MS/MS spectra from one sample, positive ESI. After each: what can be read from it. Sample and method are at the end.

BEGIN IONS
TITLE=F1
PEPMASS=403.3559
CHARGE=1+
67.055 14 C5H7+
69.071 24 C5H9+
81.070 32 C6H9+
83.086 14 C6H11+
93.070 14 C7H9+
95.086 30 C7H11+
97.102 14 C7H13+
105.070 26 C8H9+
107.086 19 C8H11+
109.101 17 C8H13+
129.018 17
131.086 14 C10H11+
133.101 16 C10H13+
145.102 15 C11H13+
147.117 17 C11H15+
159.117 33 C12H15+
367.335 74
385.346 100 C27H45O+ (loss of H2O)
END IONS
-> Likely formula C27H46O2 ([M+H]+, ion C27H47O2+). Eluted at 3.5 min.
Structure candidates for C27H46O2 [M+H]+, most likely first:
  CC(C)CCCC(C)C1CCC2C3CC4OC45CC(O)CCC5(C)C3CCC12C: 0.24
  4beta-hydroxy-cholesterol (LMST01010014), CC(C)CCCC(C)C1CCC2C3CC=C4C(O)C(O)CCC4(C)C3CCC12C: 0.12
  5Alpha-Cholestan-3Beta-Ol-6-One, CC(C)CCCC(C)C1CCC2C3CC(=O)C4CC(O)CCC4(C)C3CCC12C: 0.07
  CC(C)CCCC(C)C1CC(O)C2C3=C(CCC12C)C1(C)CCC(O)CC1CC3: 0.05
  CC(C)CCCC(C)C1CCC2C3CC(=O)C4CCC(O)CC4(C)C3CCC12C: 0.03
  something else: 0.49

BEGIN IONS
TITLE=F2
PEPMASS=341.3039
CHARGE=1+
55.055 4 C4H7+
57.034 8 C3H5O+
57.071 29 C4H9+
58.066 3
63.978 2
67.055 5 C5H7+
69.070 8 C5H9+
70.066 5
71.086 21 C5H11+
81.070 8 C6H9+
83.086 3 C6H11+
85.102 7 C6H13+
95.086 10 C7H11+
97.102 5 C7H13+
109.101 6 C8H13+
267.264 3
323.305 3
341.304 100 C21H41O3+ precursor
END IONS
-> Precursor ion composition C21H41O3+; no structure assigned. Eluted at 3.6 min.

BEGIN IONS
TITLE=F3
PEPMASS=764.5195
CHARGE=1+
55.055 9 C4H7+
57.071 21 C4H9+
67.055 28 C5H7+
69.070 9 C5H9+
71.086 8 C5H11+
79.055 19 C6H7+
81.070 21 C6H9+
85.102 8 C6H13+
91.055 30 C7H7+
93.070 10 C7H9+
95.050 7 C6H7O+
95.086 18 C7H11+
105.070 10 C8H9+
109.102 7 C8H13+
117.070 11 C9H9+
119.086 6 C9H11+
131.086 9 C10H11+
623.501 100
END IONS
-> Lipid: PE 38:6 (C43H74NO8P, [M+H]+). Eluted at 4.7 min.

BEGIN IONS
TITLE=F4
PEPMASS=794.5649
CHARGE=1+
57.071 7 C4H9+
60.081 7 C3H10N+
67.055 10 C5H7+
69.071 4 C5H9+
71.086 5 C5H11+
79.055 9 C6H7+
81.070 9 C6H9+
86.097 32 C5H12N+
91.055 9 C7H7+
93.070 6 C7H9+
95.086 8 C7H11+
104.107 4 C5H14NO+
105.070 3
119.086 3
125.000 19 C2H6O4P+
184.073 100 C5H15NO4P+
185.076 5
653.549 32
END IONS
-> Ion formula C45H81NO8P+; adduct and structure open. Class: Glycerophospholipids. Eluted at 4.1 min.

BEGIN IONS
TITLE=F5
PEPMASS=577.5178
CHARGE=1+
55.055 18 C4H7+
57.071 31 C4H9+
67.055 27 C5H7+
69.070 26 C5H9+
71.086 18 C5H11+
79.055 6 C6H7+
81.070 25 C6H9+
83.086 16 C6H11+
85.101 10 C6H13+
93.070 9 C7H9+
95.086 33 C7H11+
97.102 12 C7H13+
107.086 5 C8H11+
109.101 16 C8H13+
121.101 7 C9H13+
239.236 6
265.253 6 C18H33O+
577.518 100 C37H69O4+ precursor
END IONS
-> Ion formula C37H69O4+; adduct and structure open. Class: Glycerolipids. Eluted at 3.6 min.

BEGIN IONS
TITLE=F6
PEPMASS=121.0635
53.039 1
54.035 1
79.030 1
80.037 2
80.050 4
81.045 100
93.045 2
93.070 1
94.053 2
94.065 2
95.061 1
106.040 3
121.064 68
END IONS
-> Unknown. Eluted at 5.4 min.

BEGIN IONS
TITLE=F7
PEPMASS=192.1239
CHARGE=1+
56.050 15 C3H6N+ (loss of C6H8N4)
68.050 13 C4H6N+ (loss of C5H8N4)
83.061 13 C4H7N2+ (loss of C5H7N3)
107.061 14 C6H7N2+ (loss of C3H7N3)
108.056 23 C5H6N3+ (loss of C4H8N2)
109.076 25 C6H9N2+ (loss of C3H5N3)
110.071 47 C5H8N3+ (loss of C4H6N2)
111.079 30
112.087 28 C5H10N3+ (loss of C4H4N2)
122.071 13 C6H8N3+ (loss of C3H6N2)
124.087 16 C6H10N3+ (loss of C3H4N2)
134.071 23 C7H8N3+ (loss of C2H6N2)
149.082 43 C7H9N4+ (loss of C2H5N)
150.086 24
150.103 23 C8H12N3+ (loss of CH2N2)
151.098 48 C7H11N4+ (loss of C2H3N)
175.098 29 C9H11N4+ (loss of NH3)
192.124 100 C9H14N5+ precursor
END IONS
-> Ion formula C9H14N5+; adduct and structure open. Eluted at 4.9 min.

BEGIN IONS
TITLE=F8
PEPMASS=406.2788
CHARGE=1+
57.071 4 C4H9+
68.998 4 C3HO2+
69.070 3
70.066 5
84.081 2
86.097 7
95.086 2
111.008 3
125.000 3
129.018 100 C5H5O4+
139.003 5
157.013 6 C6H5O5+
184.073 12 C9H12O4+•
185.081 62 C9H13O4+
259.153 49 C13H23O5+ (loss of C7H17NO2)
264.268 2
361.220 6
398.089 2
END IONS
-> Likely formula C20H36O7 ([M+NH4]+, ion C20H40NO7+). Class: Carboxylic acids and derivatives. Eluted at 3.1 min.
Structure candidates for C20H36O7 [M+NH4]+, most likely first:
  CCCCCCOC(=O)C(O)(CC(=O)OCCCC)CC(=O)OCCCC: 0.28
  CCCCCCOC(=O)CC(O)(CC(=O)OCCCC)C(=O)OCCCC (in silico): 0.15
  tributyl 2-ethoxypropane-1,2,3-tricarboxylate, CCCCOC(=O)CC(CC(=O)OCCCC)(OCC)C(=O)OCCCC: 0.04
  something else: 0.53

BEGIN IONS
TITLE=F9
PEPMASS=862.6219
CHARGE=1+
67.055 6 C5H7+
69.071 5 C5H9+
79.055 6 C6H7+
81.071 7 C6H9+
82.066 16 C5H8N+
86.097 5 C5H12N+
93.070 4 C7H9+
95.086 6 C7H11+
96.081 5 C6H10N+
109.102 4
125.000 5
184.073 15 C9H12O4+•
252.269 8 C17H34N+
264.268 100 C18H34N+
282.278 8
502.500 9 C34H64NO+
520.508 39 C34H66NO2+
844.603 6
END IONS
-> Likely formula C46H87NO13 ([M+H]+, ion C46H88NO13+). Class: Sphingolipids. Eluted at 3.7 min.

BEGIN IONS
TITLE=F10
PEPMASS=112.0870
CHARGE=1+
54.034 2 C3H4N+ (loss of C2H6N2)
56.050 3 C3H6N+ (loss of C2H4N2)
58.066 1 C3H8N+ (loss of C2H2N2)
68.050 3 C4H6N+ (loss of CH4N2)
69.045 1 C3H5N2+ (loss of C2H5N)
70.066 16 C4H8N+ (loss of CH2N2)
71.061 14 C3H7N2+ (loss of C2H3N)
81.045 1 C4H5N2+ (loss of CH5N)
82.053 1
83.061 2 C4H7N2+ (loss of CH3N)
84.056 1 C3H6N3+ (loss of C2H4)
84.081 2
85.076 8 C4H9N2+ (loss of HCN)
89.002 13
95.024 2
95.061 8 C5H7N2+ (loss of NH3)
98.008 8
112.087 100 C5H10N3+ precursor
END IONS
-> Ion formula C5H10N3+; adduct and structure open. Eluted at 5.0 min.

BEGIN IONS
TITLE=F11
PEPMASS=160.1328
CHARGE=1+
69.071 4
72.081 100 C4H10N+ (loss of C4H8O2)
73.065 3
93.045 8
98.097 15 C6H12N+ (loss of C2H6O2)
114.092 6 C6H12NO+ (loss of C2H6O)
116.107 34 C6H14NO+ (loss of C2H4O)
119.048 6
120.056 38
133.063 4
138.066 35
142.122 13 C8H16NO+ (loss of H2O)
160.133 29 C8H18NO2+ precursor
END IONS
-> Ion formula C8H18NO2+; adduct and structure open. Eluted at 3.8 min.

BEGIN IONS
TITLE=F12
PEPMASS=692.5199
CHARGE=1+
56.050 7 C3H6N+
57.071 37 C4H9+
67.055 12 C5H7+
69.071 9 C5H9+
71.086 28 C5H11+
81.071 22 C6H9+
83.086 10 C6H11+
85.102 18 C6H13+
86.097 18 C5H12N+
95.086 22 C7H11+
109.102 9 C8H13+
125.000 9 C2H6O4P+
184.073 58 C5H15NO4P+
282.279 19 C18H36NO+
296.296 11 C19H38NO+
313.274 10 C19H37O3+
551.502 100 C35H67O4+ (loss of C2H8NO4P)
577.514 11
END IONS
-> Ion formula C37H75NO8P+; adduct and structure open. Class: Glycerophospholipids. Eluted at 3.8 min.

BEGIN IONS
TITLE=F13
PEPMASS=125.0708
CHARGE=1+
56.050 3
70.066 2
80.050 2
82.049 2
82.066 3
83.061 100 C4H7N2+ (loss of C2H2O)
84.045 11 C4H6NO+ (loss of C2H3N)
84.056 4
84.064 3
84.081 2
95.061 2
97.029 1
97.077 4
107.061 1
108.045 1
108.064 2
108.081 2
125.071 27 C6H9N2O+ precursor
END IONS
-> Likely formula C6H8N2O ([M+H]+, ion C6H9N2O+). Eluted at 5.1 min.

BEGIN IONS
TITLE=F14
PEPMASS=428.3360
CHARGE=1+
57.071 5 C4H9+
60.082 10 C3H10N+
70.066 4 C4H8N+
71.086 3
81.070 3
84.081 4
85.029 100 C4H5O2+
86.097 4 C5H12N+
89.060 3
120.081 9 C8H10N+
121.065 3
129.103 2
165.091 2
184.074 4
219.149 3
271.154 15 C14H23O5+ (loss of C10H23N)
325.330 3
383.279 4 C22H39O5+ (loss of C2H7N)
END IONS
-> CAR 17:1;O, C24H45NO5, [M+H]+; acylcarnitine by its class-specific fragments. Eluted at 3.0 min.

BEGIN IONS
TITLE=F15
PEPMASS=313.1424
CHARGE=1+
55.055 1
57.034 1
57.071 6 C4H9+
65.039 2
67.055 2
69.071 1
70.066 1
71.086 3
81.070 2
83.086 1
85.102 2
91.055 100 C7H7+
95.086 2
109.102 1
120.081 3
121.029 2
149.023 34 C8H5O3+ (loss of C11H16O)
END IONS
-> Ion formula C19H21O4+; adduct and structure open. Class: Benzene and substituted derivatives. Eluted at 3.0 min.

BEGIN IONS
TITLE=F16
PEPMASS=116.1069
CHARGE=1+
55.055 2
56.050 1
60.045 7 C2H6NO+ (loss of C4H8)
70.029 1
70.066 100 C4H8N+ (loss of C2H6O)
71.050 2
72.081 38 C4H10N+ (loss of C2H4O)
74.061 2
81.070 2
88.076 1
98.060 2
98.097 15 C6H12N+ (loss of H2O)
116.107 13 C6H14NO+ precursor
END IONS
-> Ion formula C6H14NO+; adduct and structure open. Eluted at 4.4 min.

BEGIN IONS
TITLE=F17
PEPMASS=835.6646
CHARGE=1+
67.055 11 C5H7+
69.071 11 C5H9+
70.066 9 C4H8N+
71.074 14
79.055 9 C6H7+
81.070 15 C6H9+
84.081 15 C5H10N+
86.097 100 C5H12N+
95.086 9 C7H11+
110.072 18
125.000 20
146.982 37 C2H5NaO4P+
184.073 99
185.077 13
650.517 20
652.596 31
776.591 81
835.667 51 C47H93N2NaO6P+ precursor
END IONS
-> Ion formula C47H93N2NaO6P+; adduct and structure open. Class: Sphingolipids. Eluted at 3.7 min.

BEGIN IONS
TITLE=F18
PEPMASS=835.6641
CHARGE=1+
67.055 7 C5H7+
69.071 6 C5H9+
71.074 16
81.070 5 C6H9+
86.097 81 C5H12N+
95.086 6 C7H11+
98.985 5
124.937 12
125.000 18
146.982 38 C2H5NaO4P+
184.073 100
185.077 13
207.998 19 C3H8NNaO6P+
650.518 10
652.601 25
748.489 10
776.592 64 C44H84NNaO6P+ (loss of C3H9N)
835.661 38 C47H93N2NaO6P+ precursor
END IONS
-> Ion formula C47H93N2NaO6P+; adduct and structure open. Eluted at 5.5 min.

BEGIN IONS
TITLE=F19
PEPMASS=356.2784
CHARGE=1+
55.055 3
57.071 42 C4H9+
67.055 3
69.070 2
70.066 2
71.086 3
81.070 3
89.060 18
91.055 4 C7H7+
93.070 10 C7H9+
95.049 4
103.054 3
121.065 44 C8H9O+
133.086 8
139.075 2
165.091 22 C10H13O2+ (loss of C10H25NO2)
183.102 2
227.128 100 C12H19O4+ (loss of C8H19N)
END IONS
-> Ion formula C20H38NO4+; adduct and structure open. Class: Benzene and substituted derivatives. Eluted at 3.0 min.

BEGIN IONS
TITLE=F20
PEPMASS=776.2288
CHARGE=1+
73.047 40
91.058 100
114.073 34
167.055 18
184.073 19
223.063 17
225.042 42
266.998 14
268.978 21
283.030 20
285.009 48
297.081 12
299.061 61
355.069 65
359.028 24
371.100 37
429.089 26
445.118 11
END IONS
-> No confident match or formula. Eluted at 4.3 min.

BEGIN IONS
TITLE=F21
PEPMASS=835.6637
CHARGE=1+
60.082 7 C3H10N+
67.055 8 C5H7+
69.071 5 C5H9+
71.074 16
79.055 5 C6H7+
81.070 8 C6H9+
86.097 100 C5H12N+
87.100 5
95.086 5 C7H11+
125.000 17
146.982 36 C2H5NaO4P+
184.073 75
185.077 8
652.468 5 C35H68NNaO6P+ (loss of C12H25N)
652.599 31
776.457 6
776.590 86
835.668 47 C47H93N2NaO6P+ precursor
END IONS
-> Likely formula C47H93N2O6P ([M+Na]+, ion C47H93N2NaO6P+). Class: Sphingolipids. Eluted at 3.2 min.

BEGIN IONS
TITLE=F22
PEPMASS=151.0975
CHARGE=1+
56.050 7 C3H6N+ (loss of C4H5N3)
67.055 7 C5H7+ (loss of C2H4N4)
68.050 14 C4H6N+ (loss of C3H5N3)
69.045 21 C3H5N2+ (loss of C4H6N2)
81.071 10
83.061 10 C4H7N2+ (loss of C3H4N2)
87.005 9
93.045 7 C5H5N2+ (loss of C2H6N2)
95.086 10
105.070 9
109.076 13 C6H9N2+ (loss of CH2N2)
110.072 66 C5H8N3+ (loss of C2H3N)
111.079 93
113.964 7
123.081 8
124.087 17 C6H10N3+ (loss of HCN)
134.072 8 C7H8N3+ (loss of NH3)
151.098 100 C7H11N4+ precursor
END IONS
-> Ion formula C7H11N4+; adduct and structure open. Eluted at 3.6 min.

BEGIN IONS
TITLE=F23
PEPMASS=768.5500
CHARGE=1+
55.055 11 C4H7+
57.071 28 C4H9+
67.055 29 C5H7+
69.070 12 C5H9+
71.086 21 C5H11+
79.055 17 C6H7+
81.070 25 C6H9+
85.102 11 C6H13+
86.097 12 C5H12N+
91.055 29 C7H7+
93.070 12 C7H9+
95.086 27 C7H11+
105.070 18 C8H9+
109.101 10 C8H13+
119.086 13 C9H11+
184.073 34 C5H15NO4P+
341.304 32
627.533 100 C41H71O4+ (loss of C2H8NO4P)
END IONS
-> Ion formula C43H79NO8P+; adduct and structure open. Class: Glycerophospholipids. Eluted at 4.2 min.

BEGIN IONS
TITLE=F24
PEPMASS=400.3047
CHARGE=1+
57.071 38 C4H9+
69.945 6
70.066 4
84.081 4
85.029 36 C4H5O2+
86.097 5
89.060 23
91.055 3
93.070 9 C7H9+
95.049 4
121.065 37 C8H9O+
133.086 7
147.081 4 C10H11O+
165.091 16 C10H13O2+
184.073 4
271.154 100 C14H23O5+ (loss of C8H19N)
277.216 4
383.279 17 C22H39O5+ (loss of NH3)
END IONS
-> Ion formula C22H42NO5+; adduct and structure open. Eluted at 3.0 min.

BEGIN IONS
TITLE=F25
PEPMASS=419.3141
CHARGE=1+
55.055 3
57.071 38 C4H9+
67.055 3
71.086 66 C5H11+
79.055 2
81.070 3
83.086 4
85.102 41 C6H13+
95.086 4
98.984 10
121.028 4
127.148 3
149.023 100 C8H5O3+
155.010 14
167.034 4 C8H7O4+
184.073 2
265.253 5 C18H33O+ (loss of C8H10O3)
378.015 2
END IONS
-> Formula C26H42O4 ([M+H]+), rings plus double bonds: 6. No structure assigned. Eluted at 3.7 min.

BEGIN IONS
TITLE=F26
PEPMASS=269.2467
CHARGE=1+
55.055 27 C4H7+
57.071 24 C4H9+
67.055 40 C5H7+
69.034 15 C4H5O+
69.070 25 C5H9+
71.086 13 C5H11+ (loss of C12H22O2)
79.055 29 C6H7+ (loss of C11H26O2)
81.070 46 C6H9+ (loss of C11H24O2)
83.086 13 C6H11+ (loss of C11H22O2)
87.044 20 C4H7O2+ (loss of C13H26)
93.070 38 C7H9+ (loss of C10H24O2)
95.086 35 C7H11+ (loss of C10H22O2)
97.065 13 C6H9O+ (loss of C11H24O)
107.086 24 C8H11+ (loss of C9H22O2)
121.101 18 C9H13+ (loss of C8H20O2)
139.002 20
157.013 13
269.247 100 C17H33O2+ precursor
END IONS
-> Ion formula C17H33O2+; adduct and structure open. Eluted at 3.2 min.

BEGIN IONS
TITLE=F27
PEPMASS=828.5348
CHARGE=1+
60.081 6 C3H10N+
71.074 4
81.070 1
86.097 35 C5H12N+
98.984 4
104.107 4
125.000 24
184.073 100
828.538 5 C42H80NNaO11P+ precursor
END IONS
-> Ion formula C42H80NNaO11P+; adduct and structure open. Class: Glycerophospholipids. Another ion of the same compound would help confirm this. Eluted at 3.2 min.

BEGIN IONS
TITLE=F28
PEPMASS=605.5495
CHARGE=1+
55.055 20 C4H7+
57.071 38 C4H9+
67.055 30 C5H7+
69.070 26 C5H9+
71.086 22 C5H11+
79.055 10 C6H7+
81.070 32 C6H9+
83.086 21 C6H11+
85.102 12 C6H13+
93.070 10 C7H9+
95.086 35 C7H11+
97.102 13 C7H13+
109.101 14 C8H13+
121.101 8 C9H13+
123.117 5 C9H15+
135.117 5 C10H15+
265.251 7
605.550 100 C39H73O4+ precursor
END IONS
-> Ion formula C39H73O4+; adduct and structure open. Class: Glycerolipids. Eluted at 3.3 min.

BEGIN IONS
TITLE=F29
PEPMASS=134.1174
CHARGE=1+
66.034 3
72.081 100 C4H10N+ (loss of C2H6O2)
74.024 4
88.040 3
88.076 11 C4H10NO+ (loss of C2H6O)
106.066 7
116.107 4 C6H14NO+ (loss of H2O)
134.118 8 C6H16NO2+ precursor
END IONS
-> Likely formula C6H15NO2 ([M+H]+, ion C6H16NO2+). Eluted at 3.5 min.
Structure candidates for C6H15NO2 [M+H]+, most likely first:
  2-(propylamino)propane-1,1-diol, CCCNC(C)C(O)O: 0.10
  something else: 0.90

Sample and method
Mass spectrometer: Q Exactive Plus
Run type: pooled QC
Method: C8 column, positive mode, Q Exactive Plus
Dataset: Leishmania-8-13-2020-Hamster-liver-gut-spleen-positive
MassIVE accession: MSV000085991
